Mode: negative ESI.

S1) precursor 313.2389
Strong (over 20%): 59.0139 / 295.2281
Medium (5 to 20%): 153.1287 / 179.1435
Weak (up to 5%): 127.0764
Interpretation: Best ion formula, uncertain: C18H33O4-. Confidence 0.76. Collision energy 27.5.
Peak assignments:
  295.2281 C18H31O3- loss of H2O
  179.1435 C12H19O- loss of C6H14O3
  153.1287 C10H17O- loss of C8H16O3
  59.0139 C2H3O2-

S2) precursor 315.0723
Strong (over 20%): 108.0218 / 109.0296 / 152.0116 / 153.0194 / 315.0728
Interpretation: Ion C13H15O9-, likely [M-H]- of C13H16O9; structure open. Class: Organooxygen compounds. Confidence 1.00. Collision energy 27.5.
Structure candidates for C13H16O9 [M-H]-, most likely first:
  15% gentisic acid 5-O-beta-glucoside, O=C(O)c1cc(OC2OC(CO)C(O)C(O)C2O)ccc1O
  4% Protocatechuic acid 4-O-beta-glucoside, O=C(O)c1ccc(OC2OC(CO)C(O)C(O)C2O)c(O)c1
  3% 2,3-dihydroxybenzoic acid 3-O-glucoside, O=C(O)c1cccc(OC2OC(CO)C(O)C(O)C2O)c1O
  3% 2,5-dihydroxybenzoic acid 2-O-glucoside, O=C(O)c1cc(O)ccc1OC1OC(CO)C(O)C(O)C1O
  75% none of these
Peak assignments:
  315.0728 C13H15O9- (precursor)
  153.0194 C7H5O4- loss of C6H10O5
  152.0116 C7H4O4-•
  109.0296 C6H5O2-
  108.0218 C6H4O2-•

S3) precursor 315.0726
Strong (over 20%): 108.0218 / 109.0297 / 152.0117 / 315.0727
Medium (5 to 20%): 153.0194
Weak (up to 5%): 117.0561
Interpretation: Ion C13H15O9-, likely [M-H]- of C13H16O9; structure open. Class: Organooxygen compounds. Confidence 1.00. Collision energy 27.5.
Structure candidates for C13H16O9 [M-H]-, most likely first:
  15% gentisic acid 5-O-beta-glucoside, O=C(O)c1cc(OC2OC(CO)C(O)C(O)C2O)ccc1O
  4% Protocatechuic acid 4-O-beta-glucoside, O=C(O)c1ccc(OC2OC(CO)C(O)C(O)C2O)c(O)c1
  3% 2,3-dihydroxybenzoic acid 3-O-glucoside, O=C(O)c1cccc(OC2OC(CO)C(O)C(O)C2O)c1O
  3% 2,5-dihydroxybenzoic acid 2-O-glucoside, O=C(O)c1cc(O)ccc1OC1OC(CO)C(O)C(O)C1O
  75% none of these
Peak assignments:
  315.0727 C13H15O9- (precursor)
  153.0194 C7H5O4- loss of C6H10O5
  152.0117 C7H4O4-•
  109.0297 C6H5O2-
  108.0218 C6H4O2-•

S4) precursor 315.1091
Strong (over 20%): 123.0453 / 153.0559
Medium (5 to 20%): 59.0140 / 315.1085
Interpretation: The ion is C14H19O8-. Confidence 1.00. Collision energy 27.5.
Peak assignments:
  315.1085 C14H19O8- (precursor)
  153.0559 C8H9O3- loss of C6H10O5
  123.0453 C7H7O2- loss of C7H12O6
  59.0140 C2H3O2-

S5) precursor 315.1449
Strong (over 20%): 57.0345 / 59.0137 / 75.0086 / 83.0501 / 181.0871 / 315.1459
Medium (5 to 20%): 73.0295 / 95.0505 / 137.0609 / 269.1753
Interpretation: The ion is C15H23O7-. Confidence 0.99. Collision energy 27.5.
Peak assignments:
  315.1459 C15H23O7- (precursor)
  181.0871 C10H13O3- loss of C5H10O4
  137.0609 C8H9O2- loss of C7H14O5
  95.0505 C6H7O-
  83.0501 C5H7O-
  75.0086 C2H3O3-
  73.0295 C3H5O2-
  59.0137 C2H3O2-
  57.0345 C3H5O-

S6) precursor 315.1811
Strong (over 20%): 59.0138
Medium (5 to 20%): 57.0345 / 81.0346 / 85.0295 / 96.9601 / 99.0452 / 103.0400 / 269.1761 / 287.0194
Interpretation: The ion is C16H27O6-. Confidence 0.99. Collision energy 27.5.
Peak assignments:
  269.1761 C15H25O4- loss of CH2O2
  103.0400 C4H7O3-
  99.0452 C5H7O2-
  85.0295 C4H5O2-
  81.0346 C5H5O-
  59.0138 C2H3O2-
  57.0345 C3H5O-

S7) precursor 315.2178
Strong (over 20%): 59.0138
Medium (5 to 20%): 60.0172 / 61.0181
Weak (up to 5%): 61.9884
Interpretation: The ion is C17H31O5-. Confidence 0.97. Collision energy 27.5.
Peak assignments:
  59.0138 C2H3O2-

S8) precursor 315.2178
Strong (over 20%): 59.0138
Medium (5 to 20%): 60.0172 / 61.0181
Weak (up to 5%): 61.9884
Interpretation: The ion is C17H31O5-. Confidence 0.97. Collision energy 27.5.
Peak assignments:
  59.0138 C2H3O2-

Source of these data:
Species named by the depositors: Illicium henryi
MS platform: Q Exactive
Data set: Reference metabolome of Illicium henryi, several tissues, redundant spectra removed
